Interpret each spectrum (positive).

{"spectrumId": "S1", "z": "1+", "energy": 35, "pepmass": 190.1072, "Mz": [190.107,180.156,173.092,172.097,154.087,143.001,128.071,116.071,98.985,98.060,84.081,76.037,70.066,69.955,69.951,69.888,67.051,62.029], "I": [318,18,29,40,35,35,78,999,47,308,36,19,46,20,22,20,17,23], "ann": ["precursor","","","C8H14NO3+","","","C6H10NO2+","C5H10NO2+","","C5H8NO+","","","C4H8N+","","","","",""]}
Call: Composition C8H16NO4+; not identified further. Likely class: Carboxylic acids and derivatives. Estimated probability 1.00. RT = 718 s

{"spectrumId": "S2", "z": "1+", "energy": 35, "pepmass": 259.0924, "Mz": [259.092,243.116,241.082,223.144,222.131,221.233,213.098,213.087,195.113,195.076,177.102,175.119,172.183,167.082,158.092,148.060,139.087,130.086,130.050,129.102,129.066,129.018,128.071,112.087,105.070,104.107,102.055,86.097,85.048,84.081,84.045,72.081,70.066,69.034,61.887,52.932], "I": [31,154,145,31,21,24,27,26,177,71,19,26,20,58,22,250,33,20,557,62,26,70,26,21,23,101,84,33,22,131,999,39,119,45,20,19], "ann": ["precursor","","C10H13N2O5+","","","","","","","C9H11N2O3+","","","","C8H11N2O2+","","C5H10NO4+","","","C5H8NO3+","C6H13N2O+","","C5H5O4+","","","","","C4H8NO2+","","","C5H10N+","C4H6NO+","","C4H8N+","C4H5O+","",""]}
Call: Composition C10H15N2O6+; not identified further. Likely class: Carboxylic acids and derivatives. Estimated probability 1.00. RT = 718 s

{"spectrumId": "S3", "z": "1+", "energy": 35, "pepmass": 159.1491, "Mz": [159.149,143.126,142.123,131.082,114.067,114.055,114.037,113.071,103.123,86.097,86.061,84.082,72.081,72.045,70.066,69.071,56.050], "I": [670,43,584,32,41,70,59,132,61,999,102,43,32,36,198,37,31], "ann": ["precursor","","C8H16NO+","","","","","","C5H15N2+","C5H12N+","C4H8NO+","C5H10N+","","","C4H8N+","",""]}
Call: Ion C8H19N2O+, likely [M+H]+ of C8H18N2O; structure open. Estimated probability 0.97. RT = 718 s.
Structure candidates for C8H18N2O [M+H]+, most likely first: C3:0 Cadaverine, CCC(=O)NCCCCCN: 0.13; other: 0.87

{"spectrumId": "S4", "z": "1+", "energy": 35, "pepmass": 266.1230, "Mz": [249.052,248.113,230.103,223.145,210.243,182.082,175.119,130.087,129.103,116.071,98.061,94.920,87.045,86.060,84.081,84.045,70.066,67.008,66.962,66.928,61.964], "I": [236,999,257,169,86,175,191,120,226,273,201,92,93,102,593,111,188,86,126,125,74], "ann": ["","C10H18NO6+","C10H16NO5+","","","C9H12NO3+","","C6H12NO2+","","C5H10NO2+","C5H8NO+","","C4H7O2+","C4H8NO+","C5H10N+","C4H6NO+","C4H8N+","","","",""]}
Call: Ion C10H20NO7+, likely [M+H]+ of C10H19NO7; structure open. Estimated probability 0.96. RT = 717 s.
Structure candidates for C10H19NO7 [M+H]+, most likely first: 1-[(3-carboxypropyl)amino]-1-deoxy-fructofuranose, O=C(O)CCCNCC1(O)OC(CO)C(O)C1O: 0.14; O=CC(NCCCC(=O)O)C(O)C(O)C(O)CO (in silico): 0.06; O=C(O)CCCNCC(=O)C(O)C(O)C(O)CO: 0.06; other: 0.74

{"spectrumId": "S5", "z": "1+", "energy": 35, "pepmass": 212.0949, "Mz": [212.095,168.069,123.011,90.092,72.081,53.024], "I": [999,39,65,71,29,8], "ann": ["precursor","C5H14NO3S+","C3H7O3S+","C4H12NO+","C4H10N+",""]}
Call: Composition C7H18NO4S+; not identified further. Likely class: Organic sulfonic acids and derivatives. Estimated probability 1.00. RT = 715 s

{"spectrumId": "S6", "z": "1+", "energy": 35, "pepmass": 116.0708, "Mz": [116.071,93.029,91.859,84.047,70.066,68.890,58.066], "I": [365,40,42,40,999,39,41], "ann": ["precursor","","","","C4H8N+","","C3H8N+"]}
Call: Composition C5H10NO2+; not identified further. May be an in-source fragment. Estimated probability 1.00. RT = 716 s

{"spectrumId": "S7", "z": "1+", "energy": 35, "pepmass": 171.1127, "Mz": [171.113,154.086,142.086,126.111,126.091,125.107,114.092,108.081,99.975,89.071,83.086,76.081,76.044,72.909,72.045,69.963,69.928,60.031,55.055], "I": [999,37,22,9,28,508,17,12,9,114,18,9,10,9,101,8,9,9,9], "ann": ["precursor","C8H12NO2+","C7H12NO2+","","C7H12NO+","C7H13N2+","","","","C3H9N2O+","","","","","C3H6NO+","","","",""]}
Call: Composition C8H15N2O2+; not identified further. Estimated probability 0.99. RT = 715 s

{"spectrumId": "S8", "z": "1+", "energy": 35, "pepmass": 348.1397, "Mz": [277.103,259.092,241.082,232.140,222.255,215.114,201.087,183.077,175.119,174.095,173.092,158.092,156.066,155.082,148.060,138.055,136.062,130.050,129.103,129.019,128.071,127.087,116.108,116.071,110.060,102.055,84.081,84.045,80.111,75.942,74.079,72.969,70.066,70.046,60.887,60.056], "I": [25,159,119,52,21,22,403,26,279,29,999,57,32,310,400,34,57,213,47,34,43,32,21,34,35,549,60,251,20,22,30,21,109,20,21,42], "ann": ["","C10H15N2O6+","C10H13N2O5+","","","","C8H13N2O4+","","","","C7H13N2O3+","C6H12N3O2+","","C7H11N2O2+","C5H10NO4+","","","C5H8NO3+","C6H13N2O+","","C6H10NO2+","","","","","C4H8NO2+","C5H10N+","C4H6NO+","","","","","C4H8N+","","",""]}
Call: Ion C13H22N3O8+, likely [M+H]+ of C13H21N3O8; structure open. Estimated probability 1.00. RT = 714 s.
Structure candidates for C13H21N3O8 [M+H]+, most likely first: Ala-Glu-Glu, CC(N)C(=O)NC(CCC(=O)O)C(=O)NC(CCC(=O)O)C(=O)O: 0.07; Glu-Ala-Glu, CC(NC(=O)C(N)CCC(=O)O)C(=O)NC(CCC(=O)O)C(=O)O: 0.05; other: 0.88

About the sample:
Sample origin: Bacteroides fragilis
Acquired on: Thermo Q-Exactive HF
Study design: Stable isotope-resolved metabolomics of polyamine biosynthesis by gut microbes. Fecal microbes from healthy humans and mice, and single Bacteroides strains, were incubated anaerobically with 13C-labelled inulin. Human and mouse microbiomes are compared.
Time: 24 h
Treatment: 13C-labelled inulin tracer
Material: microbial cells
Strain: ATCC 25285
Method: HILIC-HRMS
Data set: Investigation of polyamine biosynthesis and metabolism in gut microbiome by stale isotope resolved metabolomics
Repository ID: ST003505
